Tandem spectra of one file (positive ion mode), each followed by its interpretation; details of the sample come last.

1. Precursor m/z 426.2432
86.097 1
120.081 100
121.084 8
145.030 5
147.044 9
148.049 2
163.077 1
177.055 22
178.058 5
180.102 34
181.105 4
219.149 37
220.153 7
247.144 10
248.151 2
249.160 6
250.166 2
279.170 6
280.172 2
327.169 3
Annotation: No confident match or formula. Retention time: 3.3 min.

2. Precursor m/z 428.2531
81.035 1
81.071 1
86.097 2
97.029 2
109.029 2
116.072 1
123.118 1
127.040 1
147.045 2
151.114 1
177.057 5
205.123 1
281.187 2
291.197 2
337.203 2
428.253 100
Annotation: Ion C22H35N3NaO4+, likely [M+Na]+ of C22H35N3O4; structure open. Likely class: Polypeptides. This ion alone may not settle the call. Retention time: 3.5 min.
Fragment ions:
  428.253 = C22H35N3NaO4+ precursor
  291.197 = C18H27O3+ loss of C4H8N3NaO
  205.123 = C13H17O2+
  177.057 = C13H7N+•
  147.045 = C9H7O2+
  127.040 = C6H7O3+
  123.118 = C9H15+
  116.072 = C5H10NO2+
  109.029 = C6H5O2+
  97.029 = C5H5O2+
  86.097 = C5H12N+
  81.071 = C6H9+
  81.035 = C5H5O+

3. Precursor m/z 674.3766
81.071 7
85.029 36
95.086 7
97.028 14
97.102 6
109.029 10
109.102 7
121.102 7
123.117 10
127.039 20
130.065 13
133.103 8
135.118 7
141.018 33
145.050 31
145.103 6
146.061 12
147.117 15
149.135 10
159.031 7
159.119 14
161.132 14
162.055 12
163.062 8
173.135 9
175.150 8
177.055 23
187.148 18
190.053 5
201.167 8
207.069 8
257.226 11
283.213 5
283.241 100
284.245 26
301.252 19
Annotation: Ion C33H56NO13+, likely [M+NH4]+ of C33H52O13; structure open. Likely class: Steroids and steroid derivatives. Retention time: 3.3 min.
Fragment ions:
  301.252 = C21H33O+
  283.241 = C21H31+
  257.226 = C19H29+
  187.148 = C14H19+
  177.055 = C10H9O3+
  162.055 = C9H8NO2+
  161.132 = C12H17+
  147.117 = C11H15+
  145.050 = C6H9O4+
  141.018 = C6H5O4+
  127.039 = C6H7O3+
  123.117 = C9H15+
  109.102 = C8H13+
  109.029 = C6H5O2+
  97.028 = C5H5O2+
  95.086 = C7H11+
  85.029 = C4H5O2+
  81.071 = C6H9+

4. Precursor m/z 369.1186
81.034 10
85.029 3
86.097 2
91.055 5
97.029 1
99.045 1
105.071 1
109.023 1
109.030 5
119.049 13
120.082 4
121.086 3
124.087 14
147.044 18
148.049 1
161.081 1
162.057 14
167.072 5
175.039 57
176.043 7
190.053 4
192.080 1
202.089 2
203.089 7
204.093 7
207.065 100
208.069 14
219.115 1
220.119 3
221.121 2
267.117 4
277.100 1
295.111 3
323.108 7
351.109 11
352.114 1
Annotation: Ion formula C17H21O9+; adduct and structure open. Likely class: Cinnamic acids and derivatives. Retention time: 3.2 min.
Fragment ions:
  351.109 = C17H19O8+ loss of H2O
  207.065 = C11H11O4+ loss of C6H10O5
  175.039 = C10H7O3+ loss of C7H14O6
  147.044 = C9H7O2+
  119.049 = C8H7O+
  91.055 = C7H7+
  81.034 = C5H5O+

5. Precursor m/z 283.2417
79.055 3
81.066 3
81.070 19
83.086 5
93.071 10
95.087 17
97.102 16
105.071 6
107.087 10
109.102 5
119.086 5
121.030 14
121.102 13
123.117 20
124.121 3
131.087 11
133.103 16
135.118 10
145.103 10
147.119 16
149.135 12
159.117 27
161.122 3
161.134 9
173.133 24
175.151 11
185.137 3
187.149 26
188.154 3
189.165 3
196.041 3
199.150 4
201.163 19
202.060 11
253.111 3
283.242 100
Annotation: Ion formula C21H31+; adduct and structure open. This ion alone may not settle the call. Retention time: 3.3 min.
Fragment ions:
  283.242 = C21H31+ precursor
  201.163 = C15H21+ loss of C6H10
  187.149 = C14H19+ loss of C7H12
  173.133 = C13H17+ loss of C8H14
  159.117 = C12H15+ loss of C9H16
  123.117 = C9H15+ loss of C12H16
  119.086 = C9H11+ loss of C12H20
  109.102 = C8H13+ loss of C13H18
  105.071 = C8H9+ loss of C13H22
  97.102 = C7H13+ loss of C14H18
  95.087 = C7H11+ loss of C14H20
  93.071 = C7H9+ loss of C14H22
  83.086 = C6H11+
  81.070 = C6H9+
  79.055 = C6H7+

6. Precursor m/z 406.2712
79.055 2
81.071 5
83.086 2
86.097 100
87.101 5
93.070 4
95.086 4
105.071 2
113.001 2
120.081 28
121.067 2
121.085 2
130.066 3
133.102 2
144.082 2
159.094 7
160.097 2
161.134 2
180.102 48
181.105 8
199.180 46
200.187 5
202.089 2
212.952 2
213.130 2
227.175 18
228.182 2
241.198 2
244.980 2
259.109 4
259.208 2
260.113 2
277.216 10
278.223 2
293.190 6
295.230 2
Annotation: Ion C22H36N3O4+, likely [M+H]+ of C22H35N3O4; structure open. Retention time: 3.3 min.
Structure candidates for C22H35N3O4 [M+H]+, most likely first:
  COC(=O)C(Cc1ccccc1)NC(=O)C(CC(C)C)NC(=O)C(N)CC(C)C (in silico): 0.19
  other: 0.81
Fragment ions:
  293.190 = C21H25O+ loss of CH11N3O3
  277.216 = C18H29O2+ loss of C4H7N3O2
  227.175 = C12H23N2O2+ loss of C10H13NO2
  199.180 = C11H23N2O+
  180.102 = C10H14NO2+
  120.081 = C8H10N+
  95.086 = C7H11+
  93.070 = C7H9+
  86.097 = C5H12N+
  81.071 = C6H9+

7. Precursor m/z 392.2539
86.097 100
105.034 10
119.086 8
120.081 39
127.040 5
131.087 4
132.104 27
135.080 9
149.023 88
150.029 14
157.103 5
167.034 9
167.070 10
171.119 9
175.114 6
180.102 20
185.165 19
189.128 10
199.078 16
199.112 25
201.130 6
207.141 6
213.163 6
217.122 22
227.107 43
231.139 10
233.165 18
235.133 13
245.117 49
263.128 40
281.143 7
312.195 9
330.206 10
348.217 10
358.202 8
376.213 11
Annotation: Ion C21H34N3O4+, likely [M+H]+ of C21H33N3O4; structure open. Retention time: 3.1 min.
Structure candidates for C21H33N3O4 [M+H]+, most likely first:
  COC(=O)C(Cc1ccccc1)NC(=O)C(NC(=O)C(N)CC(C)C)C(C)C (in silico): 0.11
  other: 0.89
Fragment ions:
  348.217 = C20H30NO4+ loss of CH4N2
  330.206 = C20H28NO3+ loss of CH6N2O
  312.195 = C20H26NO2+ loss of CH8N2O2
  263.128 = C15H19O4+ loss of C6H15N3
  245.117 = C15H17O3+ loss of C6H17N3O
  235.133 = C14H19O3+ loss of C7H15N3O
  233.165 = C14H21N2O+ loss of C7H13NO3
  231.139 = C15H19O2+ loss of C6H15N3O2
  217.122 = C14H17O2+ loss of C7H17N3O2
  213.163 = C16H21+ loss of C5H13N3O4
  199.112 = C14H15O+ loss of C7H19N3O3
  189.128 = C13H17O+
  185.165 = C10H21N2O+
  180.102 = C10H14NO2+
  167.070 = C9H11O3+
  167.034 = C8H7O4+
  149.023 = C8H5O3+
  135.080 = C9H11O+
  120.081 = C8H10N+
  119.086 = C9H11+
  105.034 = C7H5O+
  86.097 = C5H12N+

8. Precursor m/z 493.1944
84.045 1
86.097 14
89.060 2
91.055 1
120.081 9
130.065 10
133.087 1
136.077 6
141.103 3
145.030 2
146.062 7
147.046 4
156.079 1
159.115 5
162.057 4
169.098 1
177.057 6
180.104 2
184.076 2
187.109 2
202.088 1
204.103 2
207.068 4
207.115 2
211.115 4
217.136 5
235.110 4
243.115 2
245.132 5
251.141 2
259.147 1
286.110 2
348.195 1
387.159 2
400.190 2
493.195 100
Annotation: Ion C25H30N2NaO7+, likely [M+Na]+ of C25H30N2O7; structure open. This ion alone may not settle the call. Retention time: 3.2 min.
Fragment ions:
  493.195 = C25H30N2NaO7+ precursor
  400.190 = C24H27NNaO3+ loss of CH3NO4
  387.159 = C23H24NaO4+ loss of C2H6N2O3
  251.141 = C16H20NaO+
  245.132 = C19H17+
  235.110 = C15H16NaO+
  207.068 = C14H9NO+•
  204.103 = C12H14NO2+
  187.109 = C11H16NaO+
  184.076 = C12H10NO+
  177.057 = C13H7N+•
  156.079 = C9H11NNa+
  141.103 = C7H13N2O+
  130.065 = C9H8N+
  120.081 = C8H10N+
  91.055 = C7H7+
  86.097 = C5H12N+
  84.045 = C4H6NO+

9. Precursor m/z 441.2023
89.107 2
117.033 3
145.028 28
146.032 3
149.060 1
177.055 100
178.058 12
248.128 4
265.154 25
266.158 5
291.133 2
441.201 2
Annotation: Putatively Diferuloyl putrescine (C24H28N2O6, [M+H]+): COc1cc(C=CC(=O)NCCCCNC(=O)C=Cc2ccc(O)c(OC)c2)ccc1O. Retention time: 3.2 min.
Fragment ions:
  441.201 = C24H29N2O6+ precursor
  291.133 = C15H19N2O4+ (*C(=O)NCCCCNC(=O)C=Cc1ccc(O)c(OC)c1)
  265.154 = C14H21N2O3+ (*NCCCCNC(=O)C=Cc1ccc(O)c(OC)c1)
  248.128 = C14H18NO3+ (*CCCCNC(=O)C=Cc1ccc(O)c(OC)c1)
  177.055 = C10H9O3+ feruloyl acylium
  149.060 = C9H9O2+ (*C=Cc1ccc(O)c(OC)c1)
  145.028 = C9H5O2+
  117.033 = C8H5O+

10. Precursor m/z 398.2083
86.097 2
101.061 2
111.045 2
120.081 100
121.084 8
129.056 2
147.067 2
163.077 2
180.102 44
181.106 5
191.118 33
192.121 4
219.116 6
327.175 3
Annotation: Ion C22H28N3O4+, likely [M+H]+ of C22H27N3O4; structure open. Likely class: Polypeptides. Retention time: 3.1 min.
Structure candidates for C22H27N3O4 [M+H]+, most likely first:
  COC(=O)C(Cc1ccccc1)NC(=O)C(Cc1ccccc1)NC(=O)C(C)N (in silico): 0.16
  COC(=O)C(Cc1ccccc1)NC(=O)C(C)NC(=O)C(N)Cc1ccccc1 (in silico): 0.05
  other: 0.79
Fragment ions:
  219.116 = C17H15+ loss of C5H13N3O4
  191.118 = C11H15N2O+
  180.102 = C10H14NO2+
  120.081 = C8H10N+

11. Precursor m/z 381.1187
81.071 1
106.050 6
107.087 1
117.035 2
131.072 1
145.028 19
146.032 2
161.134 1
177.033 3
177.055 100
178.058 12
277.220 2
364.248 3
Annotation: Ion formula C18H21O9+; adduct and structure open. Likely class: Cinnamic acids and derivatives. Retention time: 3.2 min.
Fragment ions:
  177.055 = C10H9O3+
  145.028 = C9H5O2+

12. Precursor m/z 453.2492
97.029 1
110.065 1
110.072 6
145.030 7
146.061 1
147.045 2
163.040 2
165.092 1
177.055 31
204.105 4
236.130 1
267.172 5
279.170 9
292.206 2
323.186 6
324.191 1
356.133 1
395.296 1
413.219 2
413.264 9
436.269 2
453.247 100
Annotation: Unknown. Retention time: 3.4 min.

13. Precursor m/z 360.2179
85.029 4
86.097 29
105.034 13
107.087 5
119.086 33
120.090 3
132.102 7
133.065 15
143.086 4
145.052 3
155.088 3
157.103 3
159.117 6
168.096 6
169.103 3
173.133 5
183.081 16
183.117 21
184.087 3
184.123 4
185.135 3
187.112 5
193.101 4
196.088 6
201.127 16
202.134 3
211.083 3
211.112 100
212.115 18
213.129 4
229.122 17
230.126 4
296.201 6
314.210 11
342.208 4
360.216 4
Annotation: Tentative composition C21H30NO4+. Retention time: 3.1 min.
Fragment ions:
  360.216 = C21H30NO4+ precursor
  314.210 = C20H28NO2+ loss of CH2O2
  296.201 = C20H26NO+ loss of CH2O2 + H2O
  229.122 = C15H17O2+ loss of C6H13NO2
  211.112 = C15H15O+ loss of C6H15NO3
  201.127 = C14H17O+ loss of C7H13NO3
  193.101 = C15H13+ loss of C6H17NO4
  187.112 = C13H15O+ loss of C8H15NO3
  183.117 = C14H15+ loss of C7H15NO4
  183.081 = C13H11O+ loss of C8H19NO3
  173.133 = C13H17+ loss of C8H13NO4
  159.117 = C12H15+
  143.086 = C11H11+
  133.065 = C9H9O+
  132.102 = C6H14NO2+
  119.086 = C9H11+
  105.034 = C7H5O+
  86.097 = C5H12N+

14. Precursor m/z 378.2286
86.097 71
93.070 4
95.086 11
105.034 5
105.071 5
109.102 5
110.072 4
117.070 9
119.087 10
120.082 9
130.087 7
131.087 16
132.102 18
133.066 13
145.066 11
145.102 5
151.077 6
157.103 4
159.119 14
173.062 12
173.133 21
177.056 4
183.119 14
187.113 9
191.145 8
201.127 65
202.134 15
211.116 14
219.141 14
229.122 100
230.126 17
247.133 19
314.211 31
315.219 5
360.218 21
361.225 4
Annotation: Ion C21H32NO5+, likely [M+H]+ of C21H31NO5; structure open. Retention time: 3.1 min.
Fragment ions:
  360.218 = C21H30NO4+ loss of H2O
  314.211 = C20H28NO2+ loss of CH2O2 + H2O
  247.133 = C15H19O3+ loss of C6H13NO2
  229.122 = C15H17O2+ loss of C6H15NO3
  201.127 = C14H17O+ loss of C7H15NO4
  187.113 = C13H15O+ loss of C8H17NO4
  173.133 = C13H17+
  145.102 = C11H13+
  132.102 = C6H14NO2+
  130.087 = C6H12NO2+
  120.082 = C8H10N+
  117.070 = C9H9+
  109.102 = C8H13+
  105.071 = C8H9+
  105.034 = C7H5O+
  95.086 = C7H11+
  93.070 = C7H9+
  86.097 = C5H12N+

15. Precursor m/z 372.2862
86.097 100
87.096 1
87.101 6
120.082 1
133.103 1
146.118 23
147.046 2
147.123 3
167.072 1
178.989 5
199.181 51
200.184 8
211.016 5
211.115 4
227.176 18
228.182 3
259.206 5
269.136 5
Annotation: Ion C19H38N3O4+, likely [M+H]+ of C19H37N3O4; structure open. Retention time: 3.2 min.
Fragment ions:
  259.206 = C18H27O+ loss of CH11N3O3
  227.176 = C12H23N2O2+ loss of C7H15NO2
  199.181 = C11H23N2O+ loss of C8H15NO3
  146.118 = C7H16NO2+
  86.097 = C5H12N+

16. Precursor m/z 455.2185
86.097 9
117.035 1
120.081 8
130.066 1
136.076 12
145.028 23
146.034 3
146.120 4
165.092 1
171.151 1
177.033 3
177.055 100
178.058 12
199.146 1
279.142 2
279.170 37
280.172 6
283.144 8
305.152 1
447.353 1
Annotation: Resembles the [M+H]+ spectrum of Diferuloyl putrescine (COc1cc(C=CC(=O)NCCCCNC(=O)C=Cc2ccc(O)c(OC)c2)ccc1O, m/z 441.2020); the precursor differs by +CH2. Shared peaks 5, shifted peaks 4. Ion C25H31N2O6+, neutral C25H30N2O6. The link is tentative. Retention time: 3.3 min.
Fragment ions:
  279.170 = C15H23N2O3+ loss of C10H8O3
  177.055 = C10H9O3+
  145.028 = C9H5O2+

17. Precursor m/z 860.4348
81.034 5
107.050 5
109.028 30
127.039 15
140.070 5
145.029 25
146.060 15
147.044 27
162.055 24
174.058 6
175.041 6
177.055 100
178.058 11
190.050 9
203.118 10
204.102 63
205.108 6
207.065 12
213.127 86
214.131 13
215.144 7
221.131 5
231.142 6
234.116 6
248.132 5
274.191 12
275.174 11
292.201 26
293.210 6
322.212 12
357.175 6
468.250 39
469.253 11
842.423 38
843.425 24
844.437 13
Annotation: Unknown. Retention time: 3.4 min.

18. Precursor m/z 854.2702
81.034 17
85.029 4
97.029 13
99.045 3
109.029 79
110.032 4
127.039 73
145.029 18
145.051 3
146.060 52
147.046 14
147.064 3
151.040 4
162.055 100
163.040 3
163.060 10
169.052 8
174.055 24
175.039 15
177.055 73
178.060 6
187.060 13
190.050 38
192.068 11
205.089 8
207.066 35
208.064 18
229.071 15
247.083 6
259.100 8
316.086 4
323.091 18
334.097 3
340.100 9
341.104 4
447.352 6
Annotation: No confident match or formula. Retention time: 3.2 min.

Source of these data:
Source: Zea mays with Bacillus subtilis
Acquired on: Q-Exactive
Preparation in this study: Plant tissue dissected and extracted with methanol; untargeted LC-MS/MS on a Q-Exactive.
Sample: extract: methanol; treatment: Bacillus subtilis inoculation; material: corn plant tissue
Data set: Corn-Bacillus Interaction V
Tags: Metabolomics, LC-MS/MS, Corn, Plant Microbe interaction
